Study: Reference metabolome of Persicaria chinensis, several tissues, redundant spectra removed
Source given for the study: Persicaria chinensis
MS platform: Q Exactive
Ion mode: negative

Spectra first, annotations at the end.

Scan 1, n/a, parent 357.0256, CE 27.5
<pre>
(68.9835 40);
(198.0325 27);
(214.0274 79);
(242.0222 38);
(269.0090 56);
(270.0168 33);
(297.0045 79);
(298.0121 1000);
(299.0154 82);
(313.0358 691) "C16H9O7- (CO2 lost)";
(314.0394 69);
(330.0007 24)
</pre>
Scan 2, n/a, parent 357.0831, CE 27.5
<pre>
(57.0347 29);
(72.9932 120) "C2HO3-";
(99.0816 108) "C6H11O-";
(107.0141 42);
(113.0612 23);
(115.0767 472) "C6H11O2-";
(125.0246 228) "C6H5O3-";
(129.0560 226) "C6H9O3-";
(143.0717 175) "C7H11O3-";
(159.0663 24);
(169.0145 251) "C7H5O5- (C8H12O5 lost)";
(205.0720 1000) "C8H13O6- (C7H4O4 lost)";
(206.0755 48)
</pre>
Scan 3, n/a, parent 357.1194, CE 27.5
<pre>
(58.0058 36);
(59.0138 671) "C2H3O2-";
(71.0139 345) "C3H3O2-";
(72.9931 51) "C2HO3-";
(83.0139 22) "C4H3O2-";
(85.0295 84) "C4H5O2-";
(89.0245 296) "C3H5O3-";
(95.0140 32) "C5H3O2-";
(101.0245 205) "C4H5O3-";
(113.0246 103) "C5H5O3-";
(117.0348 38);
(119.0354 141) "C4H7O4-";
(119.0504 293);
(121.0294 28);
(133.0661 39);
(134.0376 89);
(149.0610 44);
(162.0320 27);
(177.0558 1000) "C10H9O3- (C6H12O6 lost)";
(178.0592 69);
(195.0663 352) "C10H11O4- (C6H10O5 lost)";
(357.1193 796) "precursor"
</pre>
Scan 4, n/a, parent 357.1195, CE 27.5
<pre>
(69.0341 34) "C4H5O-";
(81.0347 48) "C5H5O-";
(109.0660 25) "C7H9O-";
(111.0452 45) "C6H7O2-";
(125.0244 55) "C6H5O3-";
(151.0766 253) "C9H11O2-";
(191.0355 39) "C10H7O4- (C6H14O5 lost)";
(195.0664 1000) "C10H11O4- (C6H10O5 lost)";
(196.0698 63);
(237.0773 33) "C12H13O5- (C4H8O4 lost)";
(247.0246 21)
</pre>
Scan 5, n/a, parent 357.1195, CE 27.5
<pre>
(81.0347 47) "C5H5O-";
(109.0660 28);
(111.0453 46) "C6H7O2-";
(125.0247 42) "C6H5O3-";
(151.0766 373) "C9H11O2-";
(152.0801 23);
(195.0664 1000) "C10H11O4- (C6H10O5 lost)";
(196.0699 55);
(209.0823 30);
(219.0665 237) "C12H11O4- (C4H10O5 lost)";
(237.0770 100) "C12H13O5- (C4H8O4 lost)";
(249.0768 34);
(357.1192 54) "precursor"
</pre>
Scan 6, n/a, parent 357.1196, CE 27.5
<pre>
(59.0138 331) "C2H3O2-";
(71.0139 197) "C3H3O2-";
(83.0140 26) "C4H3O2-";
(85.0296 43) "C4H5O2-";
(89.0246 184) "C3H5O3-";
(101.0245 114) "C4H5O3-";
(113.0246 71) "C5H5O3-";
(119.0350 90) "C4H7O4-";
(125.0245 27) "C6H5O3-";
(134.0375 21);
(151.0402 47);
(161.0249 21);
(162.0324 677);
(163.0373 38);
(177.0558 1000) "C10H9O3- (C6H12O6 lost)";
(178.0595 63);
(180.0428 26);
(195.0666 106) "C10H11O4- (C6H10O5 lost)";
(289.0735 35)
</pre>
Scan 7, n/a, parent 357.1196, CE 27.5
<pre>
(95.0503 31);
(138.0562 42);
(152.0482 21);
(175.0401 50) "C10H7O3- (C6H14O6 lost)";
(179.0352 33);
(180.0430 1000) "C9H8O4-•";
(181.0466 52);
(195.0664 938) "C10H11O4- (C6H10O5 lost)";
(196.0699 50);
(357.1195 124) "precursor"
</pre>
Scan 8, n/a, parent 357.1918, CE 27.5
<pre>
(59.0139 1000) "C2H3O2-";
(71.0139 89) "C3H3O2-";
(85.0298 38);
(228.7427 22)
</pre>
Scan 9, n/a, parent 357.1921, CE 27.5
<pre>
(59.0138 1000) "C2H3O2-";
(70.9018 47);
(71.0138 65) "C3H3O2-";
(85.0296 54) "C4H5O2-";
(101.0245 24);
(101.9699 20);
(113.0245 32);
(154.9501 20);
(161.0458 45) "C6H9O5- (C12H20O2 lost)";
(268.1101 20)
</pre>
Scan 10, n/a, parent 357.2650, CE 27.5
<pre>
(57.0344 7);
(121.0296 5);
(139.1130 6);
(141.1280 6);
(185.1185 45) "C10H17O3- (C10H20O2 lost)";
(186.1214 5);
(297.2434 28) "C18H33O3- (C2H4O2 lost)";
(309.2440 22) "C19H33O3- (CH4O2 lost)";
(311.2602 6);
(321.2428 6);
(325.2371 14);
(327.2542 183) "C19H35O4- (CH2O lost)";
(328.2574 25);
(339.2538 40) "C20H35O4- (H2O lost)";
(340.2566 5);
(355.2493 14);
(357.2648 1000) "precursor"
</pre>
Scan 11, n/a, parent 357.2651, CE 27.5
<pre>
(57.0345 183) "C3H5O-";
(59.0138 72) "C2H3O2-";
(71.0138 71) "C3H3O2-";
(71.0502 84) "C4H7O-";
(73.0295 379) "C3H5O2-";
(87.0452 111) "C4H7O2-";
(93.0711 84) "C7H9-";
(97.0660 97) "C6H9O-";
(111.0819 83) "C7H11O-";
(123.0815 75) "C8H11O-";
(127.1130 85) "C8H15O-";
(135.1178 69) "C10H15-";
(157.1236 106) "C9H17O2-";
(199.1345 81) "C11H19O3- (C9H18O2 lost)";
(201.1495 101) "C11H21O3- (C9H16O2 lost)";
(227.1657 104) "C13H23O3- (C7H14O2 lost)";
(263.2020 76) "C17H27O2- (C3H10O3 lost)";
(297.2436 468) "C18H33O3- (C2H4O2 lost)";
(309.2439 316) "C19H33O3- (CH4O2 lost)";
(321.2437 582) "C20H33O3- (2 H2O lost)";
(339.2552 119) "C20H35O4- (H2O lost)";
(357.2650 1000) "precursor"
</pre>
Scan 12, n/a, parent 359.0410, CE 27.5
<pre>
(125.0246 358) "C6H5O3-";
(169.0145 436) "C7H5O5- (C10H6O4 lost)";
(229.0148 28);
(245.0097 24);
(257.0096 21);
(285.0049 39);
(285.9754 323);
(299.9924 44);
(300.9995 179);
(312.9984 29);
(313.9710 628);
(314.9750 58);
(315.0145 62);
(324.9994 31);
(327.9890 42);
(328.9941 976);
(329.9974 86);
(343.0097 104);
(343.9753 34);
(344.0176 761);
(345.0214 75);
(359.0411 1000) "precursor"
</pre>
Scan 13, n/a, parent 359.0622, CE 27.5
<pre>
(57.0345 35);
(65.0032 21);
(68.9981 33);
(83.0139 163) "C4H3O2-";
(107.0138 32);
(109.0296 78) "C6H5O2-";
(125.0246 423) "C6H5O3-";
(135.0452 69) "C8H7O2-";
(149.0250 30);
(151.0039 154);
(153.0195 1000) "C7H5O4-";
(154.0229 40);
(177.0190 28);
(178.9987 34);
(195.0305 21);
(315.0728 73) "C13H15O9- (CO2 lost)";
(359.0621 67) "precursor"
</pre>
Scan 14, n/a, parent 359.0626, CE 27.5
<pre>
(57.0345 31);
(59.0138 34);
(65.0033 26);
(71.0137 30);
(83.0139 177) "C4H3O2-";
(107.0141 33);
(109.0296 71) "C6H5O2-";
(123.0091 67);
(125.0246 400) "C6H5O3-";
(135.0456 31);
(138.0198 36);
(138.0325 71);
(149.0248 34);
(151.0037 146);
(153.0196 1000) "C7H5O4-";
(153.0548 46);
(154.0232 34);
(178.9990 42);
(182.0223 62);
(197.0456 157) "C9H9O5- (C5H6O6 lost)";
(315.0725 77) "C13H15O9- (CO2 lost)";
(359.0621 73) "precursor"
</pre>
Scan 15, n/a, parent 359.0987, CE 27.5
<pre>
(59.0138 22);
(123.0090 51);
(138.0327 47);
(139.0040 63);
(140.0117 874) "C6H4O4-•";
(141.0145 28);
(153.0197 21);
(155.0352 1000) "C7H7O4-";
(156.0384 36);
(182.0218 33);
(197.0457 91) "C9H9O5- (C6H10O5 lost)";
(204.0430 20);
(359.0989 38) "precursor"
</pre>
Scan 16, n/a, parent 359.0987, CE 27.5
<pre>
(95.0140 36);
(123.0090 458);
(138.0324 551) "C7H6O3-•";
(139.0356 21);
(153.0558 198) "C8H9O3-";
(166.9987 128);
(182.0222 413) "C8H6O5-•";
(197.0456 1000) "C9H9O5- (C6H10O5 lost)";
(198.0489 65)
</pre>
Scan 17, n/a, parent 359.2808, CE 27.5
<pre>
(57.0345 90) "C3H5O-";
(59.0136 42) "C2H3O2-";
(73.0295 404) "C3H5O2-";
(111.0816 39) "C7H11O-";
(113.0973 129) "C7H13O-";
(121.1025 63) "C9H13-";
(123.0816 77) "C8H11O-";
(127.1130 46) "C8H15O-";
(135.1180 39) "C10H15-";
(137.0973 46) "C9H13O-";
(153.0925 128) "C9H13O2-";
(155.1080 73) "C9H15O2-";
(167.1078 140) "C10H15O2- (C10H24O3 lost)";
(169.0144 67);
(169.1236 47) "C10H17O2- (C10H22O3 lost)";
(181.1239 40) "C11H17O2- (C9H22O3 lost)";
(187.1342 782) "C10H19O3- (C10H20O2 lost)";
(201.1495 183) "C11H21O3- (C9H18O2 lost)";
(299.2591 112) "C18H35O3- (C2H4O2 lost)";
(341.2699 57) "C20H37O4- (H2O lost)";
(357.2655 43);
(359.2807 1000) "precursor"
</pre>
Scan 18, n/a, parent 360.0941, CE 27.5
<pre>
(59.0140 177) "C2H3O2-";
(66.0349 518) "C4H4N-";
(67.0189 48) "C4H3O-";
(71.0138 163) "C3H3O2-";
(72.9930 44) "C2HO3-";
(73.0297 26);
(75.0089 158) "C2H3O3-";
(85.0296 123) "C4H5O2-";
(87.0088 55) "C3H3O3-";
(99.0090 92) "C4H3O3-";
(110.0249 1000) "C5H4NO2-";
(111.0090 95) "C5H3O3-";
(111.0281 27);
(113.0248 130) "C5H5O3-";
(123.0090 41);
(197.0466 34);
(198.0492 49);
(231.0507 29);
(249.0618 405) "C9H13O8- (C5H5NO2 lost)";
(267.0731 50) "C9H15O9- (C5H3NO lost)";
(342.0842 28);
(360.0941 592) "precursor"
</pre>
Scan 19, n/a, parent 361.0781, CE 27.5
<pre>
(59.0139 198) "C2H3O2-";
(71.0139 92) "C3H3O2-";
(88.9881 124) "C2HO4-";
(89.0246 71) "C3H5O3-";
(96.9602 86);
(101.0246 124) "C4H5O3-";
(107.0140 111);
(119.0349 35);
(123.0088 49);
(125.0246 584) "C6H5O3-";
(168.0063 100) "C7H4O5-•";
(169.0144 1000) "C7H5O5- (C7H12O6 lost)";
(170.0172 49);
(211.0251 186) "C9H7O6- (C5H10O5 lost)";
(212.0357 91);
(229.0627 58);
(241.0351 65) "C10H9O7- (C4H8O4 lost)";
(254.0470 100);
(271.0465 671) "C11H11O8- (C3H6O3 lost)";
(271.0728 71);
(272.0496 51);
(361.0775 442) "precursor"
</pre>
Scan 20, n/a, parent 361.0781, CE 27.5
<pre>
(59.0139 198) "C2H3O2-";
(71.0139 92) "C3H3O2-";
(88.9881 124) "C2HO4-";
(89.0246 71) "C3H5O3-";
(96.9602 86);
(101.0246 124) "C4H5O3-";
(107.0140 111);
(119.0349 35);
(123.0088 49);
(125.0246 584) "C6H5O3-";
(168.0063 100) "C7H4O5-•";
(169.0144 1000) "C7H5O5- (C7H12O6 lost)";
(170.0172 49);
(211.0251 186) "C9H7O6- (C5H10O5 lost)";
(212.0357 91);
(229.0627 58);
(241.0351 65) "C10H9O7- (C4H8O4 lost)";
(254.0470 100);
(271.0465 671) "C11H11O8- (C3H6O3 lost)";
(271.0728 71);
(272.0496 51);
(361.0775 442) "precursor"
</pre>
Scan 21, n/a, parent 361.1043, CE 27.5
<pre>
(59.0138 34);
(61.9884 1000);
(135.0453 105) "C8H7O2-";
(137.0977 28);
(155.1082 38);
(161.0246 24);
(199.0981 53);
(298.1089 342);
(299.1130 29);
(319.2114 25);
(346.1354 26)
</pre>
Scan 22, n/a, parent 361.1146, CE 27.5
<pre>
(59.0139 468) "C2H3O2-";
(71.0138 110) "C3H3O2-";
(72.9754 169);
(88.9882 104) "C2HO4-";
(101.0246 97) "C4H5O3-";
(113.0246 97) "C5H5O3-";
(123.0090 1000);
(124.0169 145) "C6H4O3-•";
(125.0248 145) "C6H5O3-";
(137.0249 88) "C7H5O3-";
(138.0324 678) "C7H6O3-•";
(139.0403 265) "C7H7O3-";
(153.0195 117) "C7H5O4-";
(161.0463 193) "C6H9O5-";
(169.0143 324) "C7H5O5- (C8H16O5 lost)";
(181.0507 114) "C9H9O4- (C6H12O6 lost)";
(212.0349 110);
(229.0616 75);
(254.0456 107);
(271.0467 126) "C11H11O8- (C4H10O2 lost)";
(271.0730 90);
(301.0937 253) "C13H17O8- (C2H4O2 lost)"
</pre>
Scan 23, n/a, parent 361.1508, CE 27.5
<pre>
(59.0137 32);
(73.0293 28);
(85.0294 22);
(87.0454 36);
(113.0247 31);
(137.0973 113) "C9H13O-";
(155.1079 1000) "C9H15O2-";
(156.1110 52);
(199.0977 980) "C10H15O4- (C6H10O5 lost)";
(200.1011 70);
(241.1078 80) "C12H17O5- (C4H8O4 lost)";
(247.0253 22)
</pre>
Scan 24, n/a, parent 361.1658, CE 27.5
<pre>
(57.0344 15) "C3H5O-";
(69.0552 17);
(69.0594 16);
(81.0347 8) "C5H5O-";
(131.0503 10) "C9H7O-";
(147.0811 7) "C10H11O-";
(169.0146 6) "C7H5O5- (C13H20O lost)";
(185.0971 8) "C13H13O- (C7H12O5 lost)";
(186.1062 6);
(187.1127 35) "C13H15O- (C7H10O5 lost)";
(211.1492 13) "C16H19- (C4H6O6 lost)";
(237.1282 13) "C17H17O- (C3H8O5 lost)";
(239.1446 9) "C17H19O- (C3H6O5 lost)";
(253.1599 8) "C18H21O- (C2H4O5 lost)";
(271.1715 11) "C18H23O2- (C2H2O4 lost)";
(273.1860 63) "C18H25O2- (C2O4 lost)";
(301.1450 76) "C18H21O4- (C2H4O2 lost)";
(302.1483 11);
(317.1763 73) "C19H25O4- (CO2 lost)";
(318.1801 11);
(343.1554 54) "C20H23O5- (H2O lost)";
(361.1658 1000) "precursor"
</pre>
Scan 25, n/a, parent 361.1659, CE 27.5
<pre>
(57.0344 6) "C3H5O-";
(59.0136 9) "C2H3O2-";
(69.0345 15) "C4H5O-";
(79.0553 8) "C6H7-";
(101.0244 7) "C4H5O3-";
(133.0661 9) "C9H9O-";
(147.0817 12) "C10H11O-";
(149.0974 8) "C10H13O-";
(166.9807 7);
(173.0608 73) "C11H9O2- (C9H16O4 lost)";
(227.1449 9) "C16H19O- (C4H6O5 lost)";
(253.1592 13) "C18H21O- (C2H4O5 lost)";
(255.1757 13) "C18H23O- (C2H2O5 lost)";
(271.1710 32) "C18H23O2- (C2H2O4 lost)";
(273.1861 83) "C18H25O2- (C2O4 lost)";
(317.0297 14);
(317.0641 7);
(317.1758 47) "C19H25O4- (CO2 lost)";
(331.0834 10);
(343.1553 103) "C20H23O5- (H2O lost)";
(344.1596 10);
(361.1659 1000) "precursor"
</pre>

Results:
1 (357.0256): Ion C17H9O9-, likely [M-H]- of C17H10O9; structure open.
2 (357.0831): Tentative composition C15H17O10-.
3 (357.1194): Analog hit: Hydroxytyrosol 1-O-glucoside | OCC1OC(OCCc2ccc(O)c(O)c2)C(O)C(O)C1O | [M-H]- | delta +42.0106 | +C2H2O. That gives C16H22O9 ([M-H]-). Most simply an acetyl group added, position undetermined. The scaffold is a hypothesis.
4 (357.1195): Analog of Phloracetophenone 4'-O-glucoside (CC(=O)c1c(O)cc(OC2OC(CO)C(O)C(O)C2O)cc1O); mass difference +28.0313, +C2H4. Formula C16H22O9, [M-H]-. The scaffold is a hypothesis.
5 (357.1195): Ion C16H21O9-, likely [M-H]- of C16H22O9; structure open. Likely class: Organooxygen compounds.
6 (357.1196): Level 3: related to the [M-H]- ion of Hydroxytyrosol 1-O-glucoside, OCC1OC(OCCc2ccc(O)c(O)c2)C(O)C(O)C1O, with +C2H2O (+42.0106 Da). Formula C16H22O9, [M-H]-. The link is tentative.
7 (357.1196): Ion C16H21O9-, likely [M-H]- of C16H22O9; structure open. Likely class: Organooxygen compounds.
8 (357.1918): Composition C18H29O7-; not identified further.
9 (357.1921): Ion C18H29O7-, likely [M-H]- of C18H30O7; structure open.
10 (357.2650): Composition C20H37O5-; not identified further. Likely class: Fatty Acyls.
11 (357.2651): Composition C20H37O5-; not identified further.
12 (359.0410): Ion C17H11O9-, likely [M-H]- of C17H12O9; structure open.
13 (359.0622): Ion C14H15O11-, likely [M-H]- of C14H16O11; structure open. Likely class: Organooxygen compounds.
Structure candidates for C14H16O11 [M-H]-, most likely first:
9% O=C(O)C(=O)c1c(O)cc(OC2OC(CO)C(O)C(O)C2O)cc1O (in silico)
4% O=C(O)C(=O)c1c(O)cc(O)cc1OC1OC(CO)C(O)C(O)C1O (in silico)
87% something else
14 (359.0626): Ion C14H15O11-, likely [M-H]- of C14H16O11; structure open. Likely class: Organooxygen compounds.
Structure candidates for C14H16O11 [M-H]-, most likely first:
9% O=C(O)C(=O)c1c(O)cc(OC2OC(CO)C(O)C(O)C2O)cc1O (in silico)
4% O=C(O)C(=O)c1c(O)cc(O)cc1OC1OC(CO)C(O)C(O)C1O (in silico)
87% something else
15 (359.0987): Ion C15H19O10-, likely [M-H]- of C15H20O10; structure open. Likely class: Organooxygen compounds.
Structure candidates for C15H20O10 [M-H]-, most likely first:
8% COc1cc(O)cc(O)c1OC1OC(COC(C)=O)C(O)C(O)C1O (in silico)
4% COc1cc(O)c(OC2OC(COC(C)=O)C(O)C(O)C2O)c(O)c1 (in silico)
88% something else
16 (359.0987): Ion C15H19O10-, likely [M-H]- of C15H20O10; structure open. Likely class: Tannins.
17 (359.2808): Composition C20H39O5-; not identified further.
18 (360.0941): Composition C14H18NO10-; not identified further. Likely class: Organooxygen compounds.
19 (361.0781): Ion C14H17O11-, likely [M-H]- of C14H18O11; structure open.
Structure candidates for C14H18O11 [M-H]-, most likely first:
23% 7-O-galloyl-sedoheptulose, O=C(OCC(O)C(O)C(O)C(O)C(=O)CO)c1cc(O)c(O)c(O)c1
11% O=C(OCC1OC(O)(CO)C(O)C(O)C1O)c1cc(O)c(O)c(O)c1
66% something else
20 (361.0781): Ion C14H17O11-, likely [M-H]- of C14H18O11; structure open.
Structure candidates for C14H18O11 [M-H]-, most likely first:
23% 7-O-galloyl-sedoheptulose, O=C(OCC(O)C(O)C(O)C(O)C(=O)CO)c1cc(O)c(O)c(O)c1
11% O=C(OCC1OC(O)(CO)C(O)C(O)C1O)c1cc(O)c(O)c(O)c1
66% something else
21 (361.1043): The ion is best explained as C17H17N2O7-.
22 (361.1146): Ion C15H21O10-, likely [M+CH3COO]- of C13H18O8; structure open. Likely class: Organooxygen compounds.
23 (361.1508): Composition C16H25O9-; not identified further.
24 (361.1658): Composition C20H25O6-; not identified further.
25 (361.1659): Ion C20H25O6-, likely [M-H]- of C20H26O6; structure open.
